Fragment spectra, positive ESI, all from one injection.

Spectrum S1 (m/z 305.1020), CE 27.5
# 70-100%
139.0390 [C7H7O3+]
# 30-70%
137.0598 [C8H9O2+]	147.0441 [C9H7O2+]	153.0546 [C8H9O3+]
# 10-30%
123.0442 [C7H7O2+]	165.0547 [C9H9O3+]	305.1016 [C16H17O6+ (precursor)]
# 0-10%
119.0493 [C8H7O+]	161.0597 [C10H9O2+]	175.0751 [C11H11O2+]	179.0701 [C10H11O3+]
Best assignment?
The ion is C16H17O6+. Confidence 1.00.

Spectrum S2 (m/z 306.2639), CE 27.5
# 70-100%
306.2638 [C16H36NO4+ (precursor)]
# 30-70%
244.2270 [C14H30NO2+ loss of C2H6O2]
# 10-30%
70.0659 [C4H8N+]	146.1176 [C7H16NO2+]	200.2010 [C12H26NO+]
# 0-10%
88.0763 [C4H10NO+]	102.0918 [C5H12NO+]	132.1019 [C6H14NO2+]	156.1749 [C10H22N+]
What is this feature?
The ion is C16H36NO4+. Confidence 0.99.

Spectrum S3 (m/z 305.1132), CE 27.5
# 70-100%
159.0918 [C10H11N2+]	245.0919 [C13H13N2O3+ loss of C2H4O2]
# 30-70%
170.0599 [C11H8NO+]	185.0708 [C11H9N2O+]	202.0861 [C12H12NO2+]	227.0813 [C13H11N2O2+ loss of C2H6O3]
# 10-30%
123.0441 [C7H7O2+]	130.0652 [C9H8N+]	132.0808 [C9H10N+]	147.0440 [C9H7O2+]	153.0545 [C8H9O3+]	160.0758 [C10H10NO+]	184.0757 [C12H10NO+]	200.0705 [C12H10NO2+]	201.1020 [C12H13N2O+]	273.0871 [C14H13N2O4+ loss of CH4O]
# 0-10%
139.0397 [C7H7O3+]	187.0866 [C11H11N2O+]
Identity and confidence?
C15H17N2O5+; most likely C15H16N2O5 as [M+H]+. No structure assigned. Confidence 0.97.

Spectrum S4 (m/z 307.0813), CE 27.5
# 70-100%
139.0390 [C7H7O3+]
# 10-30%
163.0390 [C9H7O3+]
# 0-10%
181.0497 [C9H9O4+]	195.0652 [C10H11O4+]
Which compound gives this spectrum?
Epigallocatechin, C15H14O7, [M+H]+, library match (level 2). SMILES Oc1cc(O)c2c(c1)OC(c1cc(O)c(O)c(O)c1)C(O)C2.

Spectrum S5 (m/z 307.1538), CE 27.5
# 70-100%
145.0647 [C10H9O+]
# 10-30%
57.0708 [C4H9+]	163.0752 [C10H11O2+]	205.0857 [C12H13O3+]
# 0-10%
135.0804 [C9H11O+]
Best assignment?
The ion is C17H23O5+. Confidence 1.00.
Candidates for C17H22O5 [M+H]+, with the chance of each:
- CCC(C)C(=O)Oc1cc(C)ccc1C1(COC(C)=O)CO1 (in silico) 0.15
- CC(=O)OCC1(c2ccc(C)cc2OC(=O)CC(C)C)CO1 0.05
- something else 0.80

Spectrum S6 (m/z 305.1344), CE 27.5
# 70-100%
141.0659 [C6H9N2O2+]
# 30-70%
80.0502 [C5H6N+]	123.0555 [C6H7N2O+]	124.0396 [C6H6NO2+]	273.1080 [C11H17N2O6+ loss of CH4O]
# 10-30%
73.0292 [C3H5O2+]	85.0290 [C4H5O2+]	106.0293 [C6H4NO+]	173.0922 [C7H13N2O3+]	296.0835	305.1367 [C12H21N2O7+ (precursor)]
# 0-10%
57.0343 [C3H5O+]	98.9758	99.0558 [C4H7N2O+]	115.0392 [C5H7O3+]	125.0236 [C6H5O3+]	127.0391 [C6H7O3+]	147.0441 [C9H7O2+]
Which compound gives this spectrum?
C12H21N2O7+; most likely C12H20N2O7 as [M+H]+. No structure assigned. Confidence 0.96.

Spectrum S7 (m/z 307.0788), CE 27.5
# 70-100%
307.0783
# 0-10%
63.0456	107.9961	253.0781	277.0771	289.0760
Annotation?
Unassigned.

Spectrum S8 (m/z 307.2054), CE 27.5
# 70-100%
307.2058 [C22H27O+ (precursor)]
# 30-70%
249.1635 [C19H21+ loss of C3H6O]
# 10-30%
119.0858 [C9H11+]	133.1012 [C10H13+]	143.0855 [C11H11+]	207.1164 [C16H15+]	221.1327 [C17H17+ loss of C5H10O]	223.1483 [C17H19+ loss of C5H8O]	234.1400 [C18H18+•]	263.1795 [C20H23+ loss of C2H4O]	265.1952 [C20H25+ loss of C2H2O]	274.1708	289.1943
# 0-10%
105.0702 [C8H9+]	129.0698 [C10H9+]	131.0856 [C10H11+]	145.1012 [C11H13+]	157.1011 [C12H13+]
Which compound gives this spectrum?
The ion is C22H27O+. Confidence 0.92.

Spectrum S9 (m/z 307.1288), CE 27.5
# 70-100%
307.1285 [C15H19N2O5+ (precursor)]
# 10-30%
178.0860 [C10H12NO2+]	247.1077 [C13H15N2O3+ loss of C2H4O2]	265.1183 [C13H17N2O4+ loss of C2H2O]	289.1181 [C15H17N2O4+ loss of H2O]
# 0-10%
188.0703 [C11H10NO2+]	202.0866 [C12H12NO2+]	205.0969 [C11H13N2O2+]	206.0812 [C11H12NO3+]	216.1016 [C13H14NO2+ loss of C2H5NO3]	219.1125 [C12H15N2O2+ loss of C3H4O3]	220.0975 [C12H14NO3+ loss of C3H5NO2]	229.0965 [C13H13N2O2+ loss of C2H6O3]	230.0808 [C13H12NO3+ loss of C2H7NO2]	243.1133 [C14H15N2O2+ loss of CH2O2 + H2O]	244.0966 [C14H14NO3+ loss of CH5NO2]	262.1072 [C14H16NO4+ loss of CH3NO]	272.0914 [C15H14NO4+ loss of H2O + NH3]
Annotation?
C15H19N2O5+; most likely C15H18N2O5 as [M+H]+. No structure assigned. Confidence 0.89.

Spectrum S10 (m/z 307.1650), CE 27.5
# 70-100%
164.0704 [C9H10NO2+]
# 30-70%
138.0913 [C8H12NO+]
# 10-30%
136.0757 [C8H10NO+]	152.0706 [C8H10NO2+]	182.0812 [C9H12NO3+]
# 0-10%
124.0757 [C7H10NO+]	289.1544 [C16H21N2O3+ loss of H2O]
Best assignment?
The ion is C16H23N2O4+. Confidence 0.99.

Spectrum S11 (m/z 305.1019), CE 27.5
# 70-100%
153.0546 [C8H9O3+]
# 30-70%
123.0442 [C7H7O2+]	147.0441 [C9H7O2+]
# 10-30%
165.0546 [C9H9O3+]	305.1012 [C16H17O6+ (precursor)]
# 0-10%
119.0492 [C8H7O+]	161.0597 [C10H9O2+]
Best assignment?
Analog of 3`,4,4`,5,7-Pentahydroxyflavan (Oc1cc(O)c2c(c1)OC(c1ccc(O)c(O)c1)CC2O); mass difference +14.0157, +CH2. So [M+H]+ of C16H16O6. Likely change: one more CH2 (methylated form or homolog). The link is tentative.

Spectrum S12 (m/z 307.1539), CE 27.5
# 70-100%
307.1536 [C17H23O5+ (precursor)]
# 30-70%
271.1324 [C17H19O3+ loss of 2 H2O]	289.1435 [C17H21O4+ loss of H2O]
# 10-30%
131.0853 [C10H11+]	155.0853 [C12H11+]	157.1013 [C12H13+]	159.0806 [C11H11O+]	173.0961 [C12H13O+]	183.1168 [C14H15+]	197.1323 [C15H17+]	199.1117 [C14H15O+]	207.1161 [C16H15+]	211.1116 [C15H15O+ loss of C2H8O4]	225.1277 [C16H17O+ loss of CH6O4]	229.1218 [C15H17O2+ loss of C2H6O3]	243.1378 [C16H19O2+ loss of CH2O2 + H2O]	247.1323 [C15H19O3+ loss of C2H4O2]	253.1222 [C17H17O2+ loss of 3 H2O]
What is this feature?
C17H23O5+; most likely C17H22O5 as [M+H]+. No structure assigned. Confidence 0.84.
Candidates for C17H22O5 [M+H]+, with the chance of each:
- CC1=CC(=O)C(O)C2(C)C1CC(=O)C13COC(CC(O)C12)C3 0.07
- Tenulin, CC1CC2OC(=O)C3(C)C2C(OC3(C)O)C2(C)C(=O)C=CC12 0.04
- something else 0.89

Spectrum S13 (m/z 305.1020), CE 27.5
# 70-100%
153.0546 [C8H9O3+]
# 30-70%
123.0442 [C7H7O2+]
# 10-30%
147.0441 [C9H7O2+]	165.0547 [C9H9O3+]	305.1018 [C16H17O6+ (precursor)]
# 0-10%
119.0493 [C8H7O+]	161.0594 [C10H9O2+]
Which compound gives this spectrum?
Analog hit: 3`,4,4`,5,7-Pentahydroxyflavan | Oc1cc(O)c2c(c1)OC(c1ccc(O)c(O)c1)CC2O | [M+H]+ | delta +14.0157 | +CH2. Formula C16H16O6, [M+H]+. Suggests one more CH2 (methylated form or homolog). The scaffold is a hypothesis.

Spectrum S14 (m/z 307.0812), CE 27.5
# 70-100%
139.0389 [C7H7O3+]
# 10-30%
163.0388 [C9H7O3+]
# 0-10%
151.0392 [C8H7O3+]	181.0498 [C9H9O4+]	195.0651 [C10H11O4+]
Identity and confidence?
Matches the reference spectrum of Epigallocatechin. Formula C15H14O7, ion [M+H]+, structure Oc1cc(O)c2c(c1)OC(c1cc(O)c(O)c(O)c1)C(O)C2.

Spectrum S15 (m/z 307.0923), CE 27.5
# 70-100%
157.0761 [C10H9N2+]	158.0601 [C10H8NO+]	175.0866 [C10H11N2O+]
# 30-70%
130.0652 [C9H8N+]	261.0872 [C13H13N2O4+ loss of CH2O2]
# 10-30%
139.0390 [C7H7O3+]	289.0820 [C14H13N2O5+ loss of H2O]	307.0919 [C14H15N2O6+ (precursor)]
# 0-10%
132.0446 [C8H6NO+]	146.0600 [C9H8NO+]	201.0658 [C11H9N2O2+]	203.0822 [C11H11N2O2+]	243.0764 [C13H11N2O3+ loss of CH2O2 + H2O]
Annotation?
C14H15N2O6+; most likely C14H14N2O6 as [M+H]+. No structure assigned. Confidence 0.98.

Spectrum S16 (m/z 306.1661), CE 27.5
# 70-100%
60.0453 [C2H6NO+]	86.0971 [C5H12N+]	102.0554 [C4H8NO2+]	132.1020 [C6H14NO2+]	147.0765 [C5H11N2O3+]	175.0713 [C6H11N2O4+]
# 30-70%
129.0659 [C5H9N2O2+]	219.1339 [C9H19N2O4+ loss of C3H5NO2]
# 10-30%
84.0450 [C4H6NO+]	173.1283 [C8H17N2O2+]	183.1131 [C9H15N2O2+]	288.1549 [C12H22N3O5+ loss of H2O]	306.1666 [C12H24N3O6+ (precursor)]
# 0-10%
74.0608 [C3H8NO+]	101.0713 [C4H9N2O+]	155.1179 [C8H15N2O+]	157.0612 [C6H9N2O3+]	201.1230 [C9H17N2O3+]
Identity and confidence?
C12H24N3O6+; most likely C12H23N3O6 as [M+H]+. No structure assigned. Confidence 1.00.
Candidates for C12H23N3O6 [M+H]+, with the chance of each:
- Ser-Ser-Leu, CC(C)CC(NC(=O)C(CO)NC(=O)C(N)CO)C(=O)O 0.49
- Ser-Ser-Ile, CCC(C)C(NC(=O)C(CO)NC(=O)C(N)CO)C(=O)O 0.10
- something else 0.41

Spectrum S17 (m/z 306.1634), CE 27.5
# 70-100%
57.0708 [C4H9+]
# 30-70%
106.0656 [C7H8N+]	201.1058 [C9H17N2OS+]
# 10-30%
86.0607 [C4H8NO+]	116.0532 [C5H10NS+]	145.0433 [C5H9N2OS+]	306.1619 [C16H24N3OS+ (precursor)]
What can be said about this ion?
Putatively buprofezin (C16H23N3OS, [M+H]+): CC(C)N1C(=O)N(c2ccccc2)CSC1=NC(C)(C)C.

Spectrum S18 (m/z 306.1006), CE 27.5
# 70-100%
144.0477 [C6H10NOS+]
# 30-70%
126.0373 [C6H8NS+]
# 10-30%
85.0290 [C4H5O2+]	306.1004 [C12H20NO6S+ (precursor)]
# 0-10%
69.0342 [C4H5O+]	97.0291 [C5H5O2+]	186.0583 [C8H12NO2S+]
Best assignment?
C12H20NO6S+; most likely C12H19NO6S as [M+H]+. No structure assigned. Confidence 0.97.
Candidates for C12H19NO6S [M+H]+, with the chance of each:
- Cc1ncsc1CCOC1OC(CO)C(O)C(O)C1O (in silico) 0.21
- Cc1csc(CCOC2OC(CO)C(O)C(O)C2O)n1 0.03
- something else 0.76

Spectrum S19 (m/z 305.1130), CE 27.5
# 70-100%
159.0916 [C10H11N2+]	245.0920 [C13H13N2O3+ loss of C2H4O2]
# 30-70%
130.0653 [C9H8N+]	153.0545 [C8H9O3+]	160.0758 [C10H10NO+]	170.0599 [C11H8NO+]	185.0709 [C11H9N2O+]	202.0862 [C12H12NO2+]	227.0814 [C13H11N2O2+ loss of C2H6O3]	273.0867 [C14H13N2O4+ loss of CH4O]
# 10-30%
123.0443 [C7H7O2+]	132.0810 [C9H10N+]	147.0441 [C9H7O2+]	184.0757 [C12H10NO+]	200.0708 [C12H10NO2+]	201.1022 [C12H13N2O+]	305.1136 [C15H17N2O5+ (precursor)]
# 0-10%
187.0867 [C11H11N2O+]
Identity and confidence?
C15H17N2O5+; most likely C15H16N2O5 as [M+H]+. No structure assigned. Likely class: Carboxylic acids and derivatives. Confidence 0.98.

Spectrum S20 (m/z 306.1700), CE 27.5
# 70-100%
176.1433 [C12H18N+]	306.1699 [C17H24NO4+ (precursor)]
# 10-30%
85.0291 [C4H5O2+]
# 0-10%
265.0880	283.0992
Which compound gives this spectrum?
The ion is C17H24NO4+. Confidence 0.99.

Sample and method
Organism listed for the study: Taxus wallichiana var. chinensis
Acquired on: Q Exactive
Project: Reference metabolome of Taxus wallichiana var. chinensis, several tissues, redundant spectra removed
